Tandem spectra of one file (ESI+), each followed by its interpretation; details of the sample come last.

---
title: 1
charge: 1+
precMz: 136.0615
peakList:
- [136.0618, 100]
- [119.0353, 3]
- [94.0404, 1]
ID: Ion formula C5H6N5+; adduct and structure open. May be an in-source fragment. Confidence 1.00. Observed at 264 s. CE 30.
Peak formulas, by exact mass: 94.0404 C4H4N3+ (loss of CH2N2) | 119.0353 C5H3N4+ (loss of NH3) | 136.0618 precursor

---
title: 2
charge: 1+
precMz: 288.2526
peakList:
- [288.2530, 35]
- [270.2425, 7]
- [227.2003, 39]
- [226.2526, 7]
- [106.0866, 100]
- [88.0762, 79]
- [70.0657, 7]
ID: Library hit: Lauryl diethanolamide; C16H33NO3; [M+H]+; CCCCCCCCCCCC(=O)N(CCO)CCO. Chain isomers are possible. Class: Fatty Acyls. Observed at 264 s. CE 30.
Peak formulas, by exact mass: 70.0657 C4H8N+ | 88.0762 C4H10NO+ | 106.0866 C4H12NO2+ | 227.2003 C14H27O2+ (loss of C2H7NO) | 270.2425 C16H32NO2+ (loss of H2O) | 288.2530 precursor

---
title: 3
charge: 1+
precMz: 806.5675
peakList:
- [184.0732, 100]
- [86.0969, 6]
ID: Level 3: PC 38:6 | C46H80NO8P | [M+H]+. Observed at 263 s. CE 30.
Peak formulas, by exact mass: 86.0969 C5H12N+ | 184.0732 C5H15NO4P+

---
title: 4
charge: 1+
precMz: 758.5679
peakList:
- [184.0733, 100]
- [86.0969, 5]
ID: [M+H]+ of PC 34:2, C42H80NO8P. Confidence 0.99. Observed at 265 s. CE 30.
Peak formulas, by exact mass: 86.0969 C5H12N+ | 184.0733 C5H15NO4P+

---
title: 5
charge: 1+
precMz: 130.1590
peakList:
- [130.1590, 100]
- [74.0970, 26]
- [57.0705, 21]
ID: Ion formula C8H20N+; adduct and structure open. Class: Organonitrogen compounds. Confidence 0.94. Observed at 265 s. CE 30.
Peak formulas, by exact mass: 57.0705 C4H9+ (loss of C4H11N) | 74.0970 C4H12N+ (loss of C4H8) | 130.1590 precursor

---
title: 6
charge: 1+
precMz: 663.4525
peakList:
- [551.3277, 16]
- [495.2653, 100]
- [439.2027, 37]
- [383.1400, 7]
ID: Tris(2,4-di-tert-butylphenyl)phosphate, C42H63O4P, [M+H]+, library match (level 2). SMILES CC(C)(C)c1ccc(OP(=O)(Oc2ccc(C(C)(C)C)cc2C(C)(C)C)Oc2ccc(C(C)(C)C)cc2C(C)(C)C)c(C(C)(C)C)c1. Observed at 265 s. CE 30.
Peak formulas, by exact mass: 383.1400 C22H24O4P+ | 439.2027 C26H32O4P+ | 495.2653 C30H40O4P+ | 551.3277 C34H48O4P+

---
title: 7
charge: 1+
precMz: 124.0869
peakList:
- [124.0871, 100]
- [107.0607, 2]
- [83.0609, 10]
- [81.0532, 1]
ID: Ion formula C6H10N3+; adduct and structure open. Confidence 1.00. Observed at 264 s. CE 30.
Peak formulas, by exact mass: 83.0609 C4H7N2+ (loss of C2H3N) | 107.0607 C6H7N2+ (loss of NH3) | 124.0871 precursor

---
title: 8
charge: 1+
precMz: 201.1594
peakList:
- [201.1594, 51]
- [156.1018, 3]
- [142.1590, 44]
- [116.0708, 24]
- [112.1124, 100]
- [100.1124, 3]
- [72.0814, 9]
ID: Likely formula C10H20N2O2 ([M+H]+, ion C10H21N2O2+). Confidence 0.82. Observed at 265 s. CE 30.
Peak formulas, by exact mass: 72.0814 C4H10N+ | 112.1124 C7H14N+ (loss of C3H7NO2) | 116.0708 C5H10NO2+ (loss of C5H11N) | 142.1590 C9H20N+ (loss of CHNO2) | 201.1594 precursor

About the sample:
Organism or sample type: Mus musculus
Instrument: Thermo Q Exactive HF-X Orbitrap
Study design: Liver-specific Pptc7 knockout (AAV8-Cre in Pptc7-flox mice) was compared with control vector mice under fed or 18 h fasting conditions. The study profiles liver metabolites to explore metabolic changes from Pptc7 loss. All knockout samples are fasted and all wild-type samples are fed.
Material: Liver
Genotype: wild type
Method: HILIC positive mode
Treatment: fed (control)
Extract: acetonitrile/methanol/water 4/4/2
Dataset: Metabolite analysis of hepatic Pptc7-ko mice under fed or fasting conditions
